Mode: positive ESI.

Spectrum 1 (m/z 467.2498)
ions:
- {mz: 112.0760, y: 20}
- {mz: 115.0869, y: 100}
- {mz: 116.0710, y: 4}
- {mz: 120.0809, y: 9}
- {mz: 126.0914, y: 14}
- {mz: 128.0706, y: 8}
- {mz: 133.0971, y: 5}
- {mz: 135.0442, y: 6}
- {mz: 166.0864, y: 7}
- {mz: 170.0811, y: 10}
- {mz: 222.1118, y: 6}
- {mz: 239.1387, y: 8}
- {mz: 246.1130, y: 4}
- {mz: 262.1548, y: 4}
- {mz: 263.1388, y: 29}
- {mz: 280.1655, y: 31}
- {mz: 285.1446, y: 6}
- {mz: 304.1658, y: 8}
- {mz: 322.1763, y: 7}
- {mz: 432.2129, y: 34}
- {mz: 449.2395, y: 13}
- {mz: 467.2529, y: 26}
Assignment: Likely formula C22H34N4O7 ([M+H]+, ion C22H35N4O7+). Likely class: Carboxylic acids and derivatives. Estimated probability 0.99. Eluted at 153 s.
Assigned peaks: 467.2529 = C22H35N4O7+ (precursor); 449.2395 = C22H33N4O6+ (H2O lost); 432.2129 = C22H30N3O6+ (H2O + NH3 lost); 322.1763 = C16H24N3O4+; 304.1658 = C16H22N3O3+; 285.1446 = C13H21N2O5+; 280.1655 = C14H22N3O3+; 263.1388 = C14H19N2O3+; 262.1548 = C14H20N3O2+; 246.1130 = C14H16NO3+; 239.1387 = C12H19N2O3+; 170.0811 = C8H12NO3+; 166.0864 = C9H12NO2+; 135.0442 = C8H7O2+; 133.0971 = C5H13N2O2+; 128.0706 = C6H10NO2+; 126.0914 = C7H12NO+; 120.0809 = C8H10N+; 116.0710 = C5H10NO2+; 115.0869 = C5H11N2O+; 112.0760 = C6H10NO+

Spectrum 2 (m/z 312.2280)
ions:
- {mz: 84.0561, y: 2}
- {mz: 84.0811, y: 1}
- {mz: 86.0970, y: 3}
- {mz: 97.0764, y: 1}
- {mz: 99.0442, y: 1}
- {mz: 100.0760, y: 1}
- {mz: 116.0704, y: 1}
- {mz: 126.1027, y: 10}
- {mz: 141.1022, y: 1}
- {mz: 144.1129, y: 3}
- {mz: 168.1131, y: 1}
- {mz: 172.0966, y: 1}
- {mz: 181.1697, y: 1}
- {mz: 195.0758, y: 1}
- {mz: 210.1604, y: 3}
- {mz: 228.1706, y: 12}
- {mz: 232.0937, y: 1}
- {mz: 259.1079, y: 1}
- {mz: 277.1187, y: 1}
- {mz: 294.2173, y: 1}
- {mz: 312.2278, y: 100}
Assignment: Best ion formula, uncertain: C16H30N3O3+. Estimated probability 0.81. Eluted at 154 s.
Assigned peaks: 312.2278 = C16H30N3O3+ (precursor); 294.2173 = C16H28N3O2+ (H2O lost); 228.1706 = C11H22N3O2+ (C5H8O lost); 210.1604 = C11H20N3O+; 181.1697 = C11H21N2+; 172.0966 = C8H14NO3+; 168.1131 = C8H14N3O+; 144.1129 = C6H14N3O+; 141.1022 = C7H13N2O+; 126.1027 = C6H12N3+; 116.0704 = C5H10NO2+; 100.0760 = C5H10NO+; 99.0442 = C5H7O2+; 97.0764 = C5H9N2+; 86.0970 = C5H12N+; 84.0811 = C5H10N+; 84.0561 = C3H6N3+

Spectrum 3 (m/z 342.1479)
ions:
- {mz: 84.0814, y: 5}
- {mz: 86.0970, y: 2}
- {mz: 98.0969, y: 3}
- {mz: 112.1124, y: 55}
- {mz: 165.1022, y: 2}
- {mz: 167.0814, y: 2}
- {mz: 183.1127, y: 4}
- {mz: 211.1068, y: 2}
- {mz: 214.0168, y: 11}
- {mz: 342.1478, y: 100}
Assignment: [M+H]+ of C15H23N3O4S: Sulpiride, CCN1CCCC1CNC(=O)c1cc(S(N)(=O)=O)ccc1OC. Likely class: Benzene and substituted derivatives. Estimated probability 0.95. Eluted at 154 s.
Ranked candidates for C15H23N3O4S [M+H]+: Sulpiride, CCN1CCCC1CNC(=O)c1cc(S(N)(=O)=O)ccc1OC, p=95%; something else, p=5%
Assigned peaks: 342.1478 = C15H24N3O4S+ (precursor); 214.0168 = C8H8NO4S+; 183.1127 = C9H15N2O2+; 112.1124 = C7H14N+; 98.0969 = C6H12N+; 84.0814 = C5H10N+

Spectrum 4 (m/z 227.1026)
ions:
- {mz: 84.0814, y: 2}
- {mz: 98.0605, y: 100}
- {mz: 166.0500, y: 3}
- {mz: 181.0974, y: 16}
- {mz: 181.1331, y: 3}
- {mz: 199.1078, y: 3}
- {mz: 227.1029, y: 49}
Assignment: Composition C10H15N2O4+; not identified further. Likely class: Carboxylic acids and derivatives. Estimated probability 0.99. Eluted at 155 s.
Ranked candidates: CC(O)C(NC(=O)C1CCCN1C=O)C(=O)O as [M+H-H2O]+ (in silico), p=5%; Cyclo(Pro-Glu), O=C(O)CCC1NC(=O)C2CCCN2C1=O as [M+H]+, p=4%; PyroGlu-Pro, O=C1CCC(C(=O)N2CCCC2C(=O)O)N1 as [M+H]+, p=3%; CC(O)C(NC(=O)C1CCC(=O)N1C)C(=O)O as [M+H-H2O]+ (in silico), p=3%; something else, p=85%
Assigned peaks: 227.1029 = C10H15N2O4+ (precursor); 181.0974 = C9H13N2O2+ (CH2O2 lost); 98.0605 = C5H8NO+

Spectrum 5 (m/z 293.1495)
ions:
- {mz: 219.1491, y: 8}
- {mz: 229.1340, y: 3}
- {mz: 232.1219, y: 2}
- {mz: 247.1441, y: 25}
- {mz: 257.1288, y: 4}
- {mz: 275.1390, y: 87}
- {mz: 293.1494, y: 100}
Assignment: Likely formula C15H20N2O4 ([M+H]+, ion C15H21N2O4+). Estimated probability 0.90. Eluted at 157 s.
Assigned peaks: 293.1494 = C15H21N2O4+ (precursor); 275.1390 = C15H19N2O3+ (H2O lost); 257.1288 = C15H17N2O2+ (2 H2O lost); 247.1441 = C14H19N2O2+ (CH2O2 lost); 219.1491 = C13H19N2O+ (C2H2O3 lost)

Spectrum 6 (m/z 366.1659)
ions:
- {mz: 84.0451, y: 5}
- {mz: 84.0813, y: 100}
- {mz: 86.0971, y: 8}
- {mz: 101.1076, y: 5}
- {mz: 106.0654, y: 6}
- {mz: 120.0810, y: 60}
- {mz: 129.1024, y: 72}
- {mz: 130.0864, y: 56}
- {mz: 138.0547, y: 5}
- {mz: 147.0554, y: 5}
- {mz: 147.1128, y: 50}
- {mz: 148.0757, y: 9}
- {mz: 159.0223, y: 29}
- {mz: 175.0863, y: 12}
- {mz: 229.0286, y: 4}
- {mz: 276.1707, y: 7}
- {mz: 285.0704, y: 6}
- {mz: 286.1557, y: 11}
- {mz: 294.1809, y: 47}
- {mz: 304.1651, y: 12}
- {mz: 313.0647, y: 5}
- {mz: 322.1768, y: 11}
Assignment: Likely formula C17H23N3O6 ([M+H]+, ion C17H24N3O6+). Likely class: Carboxylic acids and derivatives. Estimated probability 0.87. Eluted at 159 s.
Ranked candidates for C17H23N3O6 [M+H]+: NCCCCC(NC(=O)CNC(=O)C(=O)Cc1ccc(O)cc1)C(=O)O (in silico), p=11%; CCOC(=O)C(=O)Nc1ccccc1C(=O)NC(CCCCN)C(=O)O (in silico), p=5%; something else, p=84%
Assigned peaks: 322.1768 = C16H24N3O4+ (CO2 lost); 294.1809 = C15H24N3O3+ (C2O3 lost); 286.1557 = C16H20N3O2+ (CH4O4 lost); 276.1707 = C15H22N3O2+ (C2H2O4 lost); 175.0863 = C10H11N2O+; 148.0757 = C9H10NO+; 147.1128 = C6H15N2O2+; 147.0554 = C8H7N2O+; 138.0547 = C7H8NO2+; 130.0864 = C6H12NO2+; 129.1024 = C6H13N2O+; 120.0810 = C8H10N+; 106.0654 = C7H8N+; 101.1076 = C5H13N2+; 86.0971 = C5H12N+; 84.0813 = C5H10N+; 84.0451 = C4H6NO+

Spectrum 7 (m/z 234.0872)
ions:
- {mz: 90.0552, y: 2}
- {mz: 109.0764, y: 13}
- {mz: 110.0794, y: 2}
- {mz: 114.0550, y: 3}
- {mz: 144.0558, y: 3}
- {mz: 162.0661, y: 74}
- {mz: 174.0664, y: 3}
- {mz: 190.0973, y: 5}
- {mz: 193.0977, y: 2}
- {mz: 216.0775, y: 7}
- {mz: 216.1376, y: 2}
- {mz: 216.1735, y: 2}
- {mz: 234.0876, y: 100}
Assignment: Composition C11H12N3O3+; not identified further. Estimated probability 0.98. Eluted at 161 s.
Assigned peaks: 234.0876 = C11H12N3O3+ (precursor); 216.0775 = C11H10N3O2+ (H2O lost); 190.0973 = C10H12N3O+ (CO2 lost); 162.0661 = C8H8N3O+ (C3H4O2 lost); 114.0550 = C5H8NO2+; 109.0764 = C6H9N2+

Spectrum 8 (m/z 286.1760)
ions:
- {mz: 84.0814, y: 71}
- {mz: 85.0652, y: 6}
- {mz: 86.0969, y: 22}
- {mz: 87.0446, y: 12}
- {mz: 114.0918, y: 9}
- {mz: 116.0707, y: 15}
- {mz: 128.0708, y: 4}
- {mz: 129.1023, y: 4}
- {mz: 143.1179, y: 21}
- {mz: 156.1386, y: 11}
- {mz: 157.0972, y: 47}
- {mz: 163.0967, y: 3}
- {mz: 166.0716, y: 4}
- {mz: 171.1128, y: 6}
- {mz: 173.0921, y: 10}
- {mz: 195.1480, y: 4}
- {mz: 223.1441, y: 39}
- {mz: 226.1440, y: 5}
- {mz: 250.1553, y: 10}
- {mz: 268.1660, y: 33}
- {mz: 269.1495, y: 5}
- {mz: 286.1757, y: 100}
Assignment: Likely formula C13H23N3O4 ([M+H]+, ion C13H24N3O4+). Estimated probability 0.84. Eluted at 161 s.
Assigned peaks: 286.1757 = C13H24N3O4+ (precursor); 269.1495 = C13H21N2O4+ (NH3 lost); 268.1660 = C13H22N3O3+ (H2O lost); 250.1553 = C13H20N3O2+ (2 H2O lost); 226.1440 = C12H20NO3+ (CH4N2O lost); 223.1441 = C12H19N2O2+ (CH5NO2 lost); 173.0921 = C7H13N2O3+; 171.1128 = C8H15N2O2+; 163.0967 = C7H15O4+; 157.0972 = C7H13N2O2+; 156.1386 = C9H18NO+; 143.1179 = C7H15N2O+; 129.1023 = C6H13N2O+; 128.0708 = C6H10NO2+; 116.0707 = C5H10NO2+; 114.0918 = C6H12NO+; 87.0446 = C4H7O2+; 86.0969 = C5H12N+; 85.0652 = C5H9O+; 84.0814 = C5H10N+

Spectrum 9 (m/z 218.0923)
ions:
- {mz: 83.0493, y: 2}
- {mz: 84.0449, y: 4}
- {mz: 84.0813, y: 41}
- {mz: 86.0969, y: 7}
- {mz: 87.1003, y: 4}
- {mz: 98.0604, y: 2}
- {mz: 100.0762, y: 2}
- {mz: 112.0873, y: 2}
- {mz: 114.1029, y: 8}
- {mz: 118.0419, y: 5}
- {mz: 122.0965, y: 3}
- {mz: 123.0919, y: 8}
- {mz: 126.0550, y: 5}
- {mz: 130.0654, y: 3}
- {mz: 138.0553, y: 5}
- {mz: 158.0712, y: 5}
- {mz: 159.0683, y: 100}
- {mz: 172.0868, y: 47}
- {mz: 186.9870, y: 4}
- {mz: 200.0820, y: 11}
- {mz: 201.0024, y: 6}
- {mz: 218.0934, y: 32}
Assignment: Likely formula C11H11N3O2 ([M+H]+, ion C11H12N3O2+). Estimated probability 0.84. Eluted at 162 s.
Assigned peaks: 218.0934 = C11H12N3O2+ (precursor); 200.0820 = C11H10N3O+ (H2O lost); 172.0868 = C10H10N3+ (CH2O2 lost); 159.0683 = C10H9NO+•; 158.0712 = C9H8N3+ (C2H4O2 lost); 138.0553 = C7H8NO2+ (C4H4N2 lost); 126.0550 = C6H8NO2+ (C5H4N2 lost)

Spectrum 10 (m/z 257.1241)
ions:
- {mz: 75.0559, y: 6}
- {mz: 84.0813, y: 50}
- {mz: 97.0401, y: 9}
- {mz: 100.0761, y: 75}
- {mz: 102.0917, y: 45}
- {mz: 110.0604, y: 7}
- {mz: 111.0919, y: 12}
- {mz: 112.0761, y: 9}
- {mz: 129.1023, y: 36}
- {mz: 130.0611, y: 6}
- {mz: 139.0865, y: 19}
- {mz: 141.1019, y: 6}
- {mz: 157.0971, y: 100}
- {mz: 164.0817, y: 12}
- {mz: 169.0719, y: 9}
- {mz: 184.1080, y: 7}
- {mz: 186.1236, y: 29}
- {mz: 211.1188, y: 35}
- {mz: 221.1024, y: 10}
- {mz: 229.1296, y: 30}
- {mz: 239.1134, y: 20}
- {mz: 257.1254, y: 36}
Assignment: Likely formula C10H16N4O4 ([M+H]+, ion C10H17N4O4+). Estimated probability 0.72. Eluted at 163 s.
Assigned peaks: 257.1254 = C10H17N4O4+ (precursor); 229.1296 = C9H17N4O3+ (CO lost); 211.1188 = C9H15N4O2+ (CH2O2 lost); 186.1236 = C8H16N3O2+ (C2HNO2 lost); 184.1080 = C8H14N3O2+ (C2H3NO2 lost); 169.0719 = C6H9N4O2+ (C4H8O2 lost); 164.0817 = C8H10N3O+ (C2H7NO3 lost); 157.0971 = C7H13N2O2+; 141.1019 = C7H13N2O+; 139.0865 = C7H11N2O+; 130.0611 = C4H8N3O2+; 129.1023 = C6H13N2O+; 112.0761 = C6H10NO+; 111.0919 = C6H11N2+; 110.0604 = C6H8NO+; 102.0917 = C5H12NO+; 100.0761 = C5H10NO+; 97.0401 = C4H5N2O+; 84.0813 = C5H10N+; 75.0559 = C2H7N2O+

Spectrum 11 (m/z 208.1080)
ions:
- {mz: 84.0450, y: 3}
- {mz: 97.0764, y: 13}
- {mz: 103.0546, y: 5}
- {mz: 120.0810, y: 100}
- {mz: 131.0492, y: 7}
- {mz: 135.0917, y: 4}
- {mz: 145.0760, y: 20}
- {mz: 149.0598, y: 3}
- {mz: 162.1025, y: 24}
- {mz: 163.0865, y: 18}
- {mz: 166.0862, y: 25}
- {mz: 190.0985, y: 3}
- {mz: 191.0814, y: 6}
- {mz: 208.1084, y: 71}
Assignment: Likely formula C10H13N3O2 ([M+H]+, ion C10H14N3O2+). Likely class: Carboxylic acids and derivatives. Estimated probability 0.99. Eluted at 165 s.
Ranked candidates for C10H13N3O2 [M+H]+: 2-(diaminomethylideneamino)-3-phenylpropanoic acid, NC(N)=NC(Cc1ccccc1)C(=O)O, p=24%; something else, p=76%
Assigned peaks: 208.1084 = C10H14N3O2+ (precursor); 191.0814 = C10H11N2O2+ (NH3 lost); 166.0862 = C9H12NO2+ (CH2N2 lost); 163.0865 = C9H11N2O+ (CH3NO lost); 162.1025 = C9H12N3+ (CH2O2 lost); 145.0760 = C9H9N2+ (CH5NO2 lost); 131.0492 = C9H7O+ (CH7N3O lost); 120.0810 = C8H10N+ (C2H4N2O2 lost); 103.0546 = C8H7+; 97.0764 = C5H9N2+

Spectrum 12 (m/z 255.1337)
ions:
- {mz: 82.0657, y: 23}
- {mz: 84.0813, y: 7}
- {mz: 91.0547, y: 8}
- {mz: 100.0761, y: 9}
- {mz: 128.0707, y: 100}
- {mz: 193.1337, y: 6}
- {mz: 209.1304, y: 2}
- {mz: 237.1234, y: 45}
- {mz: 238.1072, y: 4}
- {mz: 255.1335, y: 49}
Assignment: Composition C12H19N2O4+; not identified further. Estimated probability 0.98. Eluted at 165 s.
Assigned peaks: 255.1335 = C12H19N2O4+ (precursor); 237.1234 = C12H17N2O3+ (H2O lost); 193.1337 = C11H17N2O+ (CH2O3 lost); 128.0707 = C6H10NO2+; 100.0761 = C5H10NO+; 91.0547 = C7H7+; 84.0813 = C5H10N+; 82.0657 = C5H8N+

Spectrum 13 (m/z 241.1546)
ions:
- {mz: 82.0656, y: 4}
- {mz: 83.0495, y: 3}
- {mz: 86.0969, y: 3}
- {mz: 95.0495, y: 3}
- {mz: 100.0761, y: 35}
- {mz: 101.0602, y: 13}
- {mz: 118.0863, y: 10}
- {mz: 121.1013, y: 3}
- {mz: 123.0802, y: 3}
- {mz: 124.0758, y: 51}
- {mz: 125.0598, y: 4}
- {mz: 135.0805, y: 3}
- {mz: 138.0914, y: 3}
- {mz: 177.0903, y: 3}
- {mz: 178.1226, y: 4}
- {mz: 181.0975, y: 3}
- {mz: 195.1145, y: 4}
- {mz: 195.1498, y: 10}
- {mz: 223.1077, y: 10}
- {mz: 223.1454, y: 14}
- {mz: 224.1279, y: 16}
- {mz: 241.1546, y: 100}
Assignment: Likely formula C12H20N2O3 ([M+H]+, ion C12H21N2O3+). Estimated probability 0.90. Eluted at 169 s.
Assigned peaks: 241.1546 = C12H21N2O3+ (precursor); 224.1279 = C12H18NO3+ (NH3 lost); 223.1454 = C12H19N2O2+ (H2O lost); 195.1498 = C11H19N2O+ (CH2O2 lost); 181.0975 = C9H13N2O2+ (C3H8O lost); 178.1226 = C11H16NO+ (CH5NO2 lost); 138.0914 = C8H12NO+; 135.0805 = C9H11O+; 125.0598 = C7H9O2+; 124.0758 = C7H10NO+; 123.0802 = C8H11O+; 121.1013 = C9H13+; 118.0863 = C5H12NO2+; 101.0602 = C5H9O2+; 100.0761 = C5H10NO+; 95.0495 = C6H7O+; 86.0969 = C5H12N+; 83.0495 = C5H7O+; 82.0656 = C5H8N+

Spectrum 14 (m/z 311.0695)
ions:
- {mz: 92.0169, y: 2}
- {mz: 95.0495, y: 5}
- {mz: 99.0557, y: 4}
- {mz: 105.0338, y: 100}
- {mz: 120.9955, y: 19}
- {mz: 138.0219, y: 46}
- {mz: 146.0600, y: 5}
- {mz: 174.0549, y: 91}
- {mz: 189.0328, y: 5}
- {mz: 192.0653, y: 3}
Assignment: Composition C13H15N2O5S+; not identified further. Estimated probability 0.94. Eluted at 170 s.
Assigned peaks: 189.0328 = C6H9N2O3S+; 174.0549 = C10H8NO2+; 146.0600 = C9H8NO+; 138.0219 = C3H8NO3S+; 120.9955 = C3H5O3S+; 105.0338 = C7H5O+; 95.0495 = C6H7O+

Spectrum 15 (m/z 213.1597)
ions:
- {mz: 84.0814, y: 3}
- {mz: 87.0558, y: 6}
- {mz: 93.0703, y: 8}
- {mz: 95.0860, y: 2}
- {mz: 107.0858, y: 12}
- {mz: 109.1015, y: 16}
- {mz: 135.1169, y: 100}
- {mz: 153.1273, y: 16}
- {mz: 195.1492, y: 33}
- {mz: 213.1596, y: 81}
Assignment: Composition C11H21N2O2+; not identified further. Estimated probability 0.99. Eluted at 171 s.
Assigned peaks: 213.1596 = C11H21N2O2+ (precursor); 195.1492 = C11H19N2O+ (H2O lost); 153.1273 = C10H17O+ (CH4N2O lost); 135.1169 = C10H15+ (CH6N2O2 lost); 109.1015 = C8H13+; 107.0858 = C8H11+; 93.0703 = C7H9+; 87.0558 = C3H7N2O+

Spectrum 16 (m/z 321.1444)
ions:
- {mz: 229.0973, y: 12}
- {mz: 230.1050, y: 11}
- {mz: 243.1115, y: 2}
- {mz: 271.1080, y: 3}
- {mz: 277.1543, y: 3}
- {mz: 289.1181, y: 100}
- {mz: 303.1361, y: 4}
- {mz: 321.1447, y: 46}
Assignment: Composition C16H21N2O5+; not identified further. Estimated probability 1.00. Eluted at 171 s.
Assigned peaks: 321.1447 = C16H21N2O5+ (precursor); 289.1181 = C15H17N2O4+ (CH4O lost); 230.1050 = C13H14N2O2+•; 229.0973 = C13H13N2O2+ (C3H8O3 lost)

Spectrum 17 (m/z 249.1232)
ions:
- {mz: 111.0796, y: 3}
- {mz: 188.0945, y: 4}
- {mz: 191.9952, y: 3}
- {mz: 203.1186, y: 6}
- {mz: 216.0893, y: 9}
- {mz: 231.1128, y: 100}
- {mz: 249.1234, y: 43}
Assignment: Likely formula C13H16N2O3 ([M+H]+, ion C13H17N2O3+). Estimated probability 0.95. Eluted at 171 s.
Assigned peaks: 249.1234 = C13H17N2O3+ (precursor); 231.1128 = C13H15N2O2+ (H2O lost); 203.1186 = C12H15N2O+ (CH2O2 lost)

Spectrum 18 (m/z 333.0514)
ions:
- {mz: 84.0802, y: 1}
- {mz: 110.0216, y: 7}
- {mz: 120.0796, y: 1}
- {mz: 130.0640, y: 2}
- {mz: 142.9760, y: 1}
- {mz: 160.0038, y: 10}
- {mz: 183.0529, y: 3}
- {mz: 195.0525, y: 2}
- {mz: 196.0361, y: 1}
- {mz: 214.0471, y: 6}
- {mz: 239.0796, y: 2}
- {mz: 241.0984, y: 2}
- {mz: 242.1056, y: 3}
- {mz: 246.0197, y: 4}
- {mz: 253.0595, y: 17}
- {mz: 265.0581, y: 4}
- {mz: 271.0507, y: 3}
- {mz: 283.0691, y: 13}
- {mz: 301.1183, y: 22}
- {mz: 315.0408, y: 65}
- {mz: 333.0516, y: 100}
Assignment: Composition C13H14N2NaO5S+; not identified further. This ion alone may not settle the call. Estimated probability 0.92. Eluted at 172 s.
Assigned peaks: 333.0516 = C13H14N2NaO5S+ (precursor); 315.0408 = C13H12N2NaO4S+ (H2O lost); 283.0691 = C13H12N2NaO4+ (H2OS lost); 253.0595 = C12H10N2NaO3+ (CH4O2S lost); 246.0197 = C10H9NNaO3S+ (C3H5NO2 lost); 214.0471 = C10H9NNaO3+; 110.0216 = C3H5NNaO2+

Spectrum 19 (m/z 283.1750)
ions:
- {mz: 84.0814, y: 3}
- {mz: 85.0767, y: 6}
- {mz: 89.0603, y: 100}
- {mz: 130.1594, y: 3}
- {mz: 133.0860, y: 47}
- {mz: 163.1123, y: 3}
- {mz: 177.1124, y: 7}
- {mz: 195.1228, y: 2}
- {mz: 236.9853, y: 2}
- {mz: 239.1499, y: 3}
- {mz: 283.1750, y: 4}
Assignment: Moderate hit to Hexaethylene glycol, OCCOCCOCCOCCOCCOCCO; C12H26O7 as [M+H]+. The formula is firmer than the structure. (Organic oxygen compounds > Organooxygen compounds). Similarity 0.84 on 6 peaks. Eluted at 176 s.
Assigned peaks: 283.1750 = C12H27O7+ (precursor); 239.1499 = C10H23O6+ (C2H4O lost); 195.1228 = C8H19O5+ (C4H8O2 lost); 177.1124 = C8H17O4+; 133.0860 = C6H13O3+; 89.0603 = C4H9O2+

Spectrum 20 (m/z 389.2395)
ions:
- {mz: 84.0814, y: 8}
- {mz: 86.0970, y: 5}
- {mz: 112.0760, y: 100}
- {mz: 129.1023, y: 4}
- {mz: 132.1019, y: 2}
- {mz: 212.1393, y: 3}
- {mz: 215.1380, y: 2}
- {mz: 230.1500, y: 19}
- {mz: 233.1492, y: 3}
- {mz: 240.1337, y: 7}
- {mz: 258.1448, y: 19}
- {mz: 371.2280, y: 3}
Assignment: Likely formula C17H32N4O6 ([M+H]+, ion C17H33N4O6+). Likely class: Carboxylic acids and derivatives. Estimated probability 0.98. Eluted at 177 s.
Assigned peaks: 258.1448 = C11H20N3O4+; 230.1500 = C10H20N3O3+; 129.1023 = C6H13N2O+; 112.0760 = C6H10NO+; 86.0970 = C5H12N+; 84.0814 = C5H10N+

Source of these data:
Source given for the study: environmental samples
MS platform: Q Exactive
Study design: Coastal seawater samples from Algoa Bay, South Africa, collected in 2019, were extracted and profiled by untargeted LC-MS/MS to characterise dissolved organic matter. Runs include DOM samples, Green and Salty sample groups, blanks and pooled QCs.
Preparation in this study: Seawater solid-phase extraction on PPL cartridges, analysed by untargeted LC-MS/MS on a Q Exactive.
Material: coastal sea water DOM
Extract: PPL solid-phase extraction
Dataset: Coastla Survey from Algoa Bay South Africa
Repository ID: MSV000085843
